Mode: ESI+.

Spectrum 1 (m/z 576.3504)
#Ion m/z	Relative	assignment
110.0728	22
178.1348	30	C10H16N3+
183.1513	36	C10H19N2O+
184.1492	12
211.1465	58
223.1557	100
229.1552	10	C11H21N2O3+
251.1536	56	C17H19N2+
326.2085	29
327.2133	14
Identity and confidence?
Likely formula C28H45N7O6 ([M+H]+, ion C28H46N7O6+). Likely class: Polypeptides. Elutes at 158 s.
Structure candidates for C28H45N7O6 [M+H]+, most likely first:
  CC(C)CC(NC(=O)C1CCCN1C(=O)C(CC(C)C)NC(=O)C(N)Cc1cnc[nH]1)C(=O)N1CCCC1C(=O)O, p=0.30
  CC(C)CC(N)C(=O)NC(Cc1cnc[nH]1)C(=O)N1CCCC1C(=O)NC(CC(C)C)C(=O)N1CCCC1C(=O)O (in silico), p=0.04
  not listed, p=0.66

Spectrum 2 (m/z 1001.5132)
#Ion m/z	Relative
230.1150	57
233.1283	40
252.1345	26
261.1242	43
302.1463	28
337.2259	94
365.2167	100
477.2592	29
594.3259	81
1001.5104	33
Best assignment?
Likely formula C50H68N10O12 ([M+H]+, ion C50H69N10O12+). Elutes at 171 s.
Structure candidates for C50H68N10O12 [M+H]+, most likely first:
  CCC(C)C(NC(=O)C1CCCN1C(=O)CNC(=O)C1CCCN1C(=O)C(Cc1ccccc1)NC(=O)C1CCCN1C(=O)C(N)Cc1ccc(O)cc1)C(=O)N1CCCC1C(=O)NC(CC(N)=O)C(=O)O, p=0.48
  not listed, p=0.52

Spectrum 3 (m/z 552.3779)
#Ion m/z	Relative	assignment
70.0638	4	C4H8N+
86.0940	6
183.1481	51	C10H19N2O+
211.1434	45	C11H19N2O2+
212.1476	6
229.1552	100	C11H21N2O3+
230.1593	13
324.2328	10
421.2818	4
439.2937	4
Identity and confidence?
Likely formula C28H49N5O6 ([M+H]+, ion C28H50N5O6+). Elutes at 180 s.
Structure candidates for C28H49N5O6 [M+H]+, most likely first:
  CC(C)CC(N)C(=O)N1CCCC1C(=O)NC(CC(C)C)C(=O)N1CCCC1C(=O)NC(CC(C)C)C(=O)O, p=0.33
  CCC(C)C(N)C(=O)N1CCCC1C(=O)NC(C(=O)N1CCCC1C(=O)NC(C(=O)O)C(C)CC)C(C)CC (in silico), p=0.10
  not listed, p=0.57

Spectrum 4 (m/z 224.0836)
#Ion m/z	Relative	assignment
152.0497	6	C11H6N+ (C2H4N2O lost)
179.0606	100	C12H7N2+ (CH3NO lost)
180.0670	11
181.0763	5	C12H9N2+ (HNCO lost)
182.0810	3
196.0884	5	C12H10N3+ (CO lost)
197.0712	5	C12H9N2O+ (HCN lost)
207.0558	37	C13H7N2O+ (NH3 lost)
208.0561	5
224.0827	12	C13H10N3O+ precursor
What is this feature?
Likely formula C13H9N3O ([M+H]+, ion C13H10N3O+). Elutes at 185 s.
Structure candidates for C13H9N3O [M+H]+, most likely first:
  phenazine-1-carboxamide, NC(=O)c1cccc2nc3ccccc3nc12, p=0.45
  not listed, p=0.55

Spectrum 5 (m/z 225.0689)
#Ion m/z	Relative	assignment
152.0517	8
153.0468	4
170.0580	4
171.0535	4
179.0612	100	C12H7N2+ (CH2O2 lost)
180.0632	16
197.0705	4	C12H9N2O+ (CO lost)
207.0565	27	C13H7N2O+ (H2O lost)
208.0591	9
225.0654	9	C13H9N2O2+ precursor
Which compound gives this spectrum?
C13H8N2O2, seen as [M+H]+; assigned to phenazine-1-carboxylic acid, O=C(O)c1cccc2nc3ccccc3nc12. Likely class: Diazanaphthalenes. Elutes at 205 s.
Structure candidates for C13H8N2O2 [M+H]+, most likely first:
  phenazine-1-carboxylic acid, O=C(O)c1cccc2nc3ccccc3nc12, p=0.96
  not listed, p=0.04

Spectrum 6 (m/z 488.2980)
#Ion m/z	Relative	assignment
171.1101	8
175.1105	6
244.1671	10
304.1862	6	C16H27NNaO3+
341.1553	6
413.2674	25
414.2595	6
470.2841	7	C26H41NNaO5+ (H2O lost)
471.2748	6	C26H40NaO6+ (NH3 lost)
488.2973	100	C26H43NNaO6+ precursor
Which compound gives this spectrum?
[M+Na]+ of C26H43NO6: glycocholic acid, CC(CCC(=O)NCC(=O)O)C1CCC2C3C(O)CC4CC(O)CCC4(C)C3CC(O)C12C, or an isomer much like it. Likely class: Steroids and steroid derivatives. Elutes at 214 s.
Structure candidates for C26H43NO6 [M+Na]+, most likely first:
  glycocholic acid, CC(CCC(=O)NCC(=O)O)C1CCC2C3C(O)CC4CC(O)CCC4(C)C3CC(O)C12C, p=0.36
  glycohyocholic acid, CC(CCC(=O)NCC(=O)O)C1CCC2C3C(O)C(O)C4CC(O)CCC4(C)C3CCC12C, p=0.11
  CC(CCC(=O)NCC(=O)O)C1CCC2C3(O)CCC4CC(O)CCC4(C)C3CC(O)C12C, p=0.05
  CC(CCC(=O)O)C1CCC2C3C(O)CC4CC(OC(=O)CN)CCC4(C)C3CC(O)C12C, p=0.04
  CC(CCC(=O)NCC(=O)O)C1CCC2C3CC(O)C4CC(O)CCC4(C)C3CC(O)C12C, p=0.03
  not listed, p=0.41

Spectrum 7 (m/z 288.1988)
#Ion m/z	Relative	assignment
158.0589	3
159.0686	28
160.0738	5
172.0755	6	C11H10NO+
173.0807	4
184.0782	9
198.0917	8
270.1873	100	C18H24NO+ (H2O lost)
271.1885	17
288.1963	14	C18H26NO2+ precursor
Identity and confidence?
Ion formula C18H26NO2+; adduct and structure open. Elutes at 226 s.

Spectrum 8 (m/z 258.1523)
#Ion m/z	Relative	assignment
146.0565	10
147.0695	14
175.0640	59
176.0718	8	C10H10NO2+ (C6H10 lost)
186.0560	100	C11H8NO2+ (C5H12 lost)
187.0618	8
188.0700	25	C11H10NO2+ (C5H10 lost)
189.0793	8
202.0903	11
258.1505	66	C16H20NO2+ precursor
Best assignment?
Likely formula C16H19NO2 ([M+H]+, ion C16H20NO2+). Elutes at 257 s.
Structure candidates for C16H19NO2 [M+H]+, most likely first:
  CCCCCC=Cc1[nH]c2ccccc2c(=O)c1O (in silico), p=0.11
  3-[(E)-hept-2-enyl]-1-hydroxyquinolin-4-one, CCCCC=CCc1cn(O)c2ccccc2c1=O, p=0.10
  not listed, p=0.79

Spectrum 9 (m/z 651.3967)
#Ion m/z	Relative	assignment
111.1152	6	C8H15+
135.1172	27	C10H15+
153.1276	100	C10H17O+
154.1316	13
171.0639	5	C8H11O4+
171.1385	89	C10H19O2+
172.1421	9
189.1494	13	C10H21O3+
275.1158	7
293.1225	7	C12H21O8+
What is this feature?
Ion formula C32H59O13+; adduct and structure open. Likely class: Fatty Acyls. Elutes at 295 s.

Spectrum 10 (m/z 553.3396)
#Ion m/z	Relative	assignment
169.0442	3
187.0567	6	C6H12NaO5+
211.1313	36
212.1267	3
357.1890	48
358.1933	5
407.2755	58	C22H40NaO5+
408.2809	10
409.2954	6
553.3342	100	C28H50NaO9+ precursor
Identity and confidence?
Likely formula C28H50O9 ([M+Na]+, ion C28H50NaO9+). Elutes at 336 s.
Structure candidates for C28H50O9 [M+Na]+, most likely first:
  CCCCCCC=CCC(CC(=O)OC(CCCCCCC)CC(=O)O)OC1OC(C)C(O)C(O)C1O, p=0.12
  CCCCCCCC=CC(CC(=O)O)OC(=O)CC(CCCCCCC)OC1OC(C)C(O)C(O)C1O (in silico), p=0.11
  not listed, p=0.77

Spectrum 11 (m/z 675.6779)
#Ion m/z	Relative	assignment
149.1299	5	C6H17N2O2+
163.1524	5
198.1840	8	C12H24NO+
226.2166	6	C14H28NO+
303.3058	15	C22H39+
304.3191	5
321.3156	20	C22H41O+
322.3171	5
338.3423	100	C22H44NO+
339.3464	27
Which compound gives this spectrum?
Ion formula C44H87N2O2+; adduct and structure open. Likely class: Fatty Acyls. Elutes at 426 s.

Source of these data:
Species: Pseudomonas aeruginosa
Acquired on: microTOF LC
Extract: ethyl acetate/methanol
Genotype: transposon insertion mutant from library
Strain: PA14
Dataset: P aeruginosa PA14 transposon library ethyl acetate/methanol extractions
Keywords: proteomics
Repository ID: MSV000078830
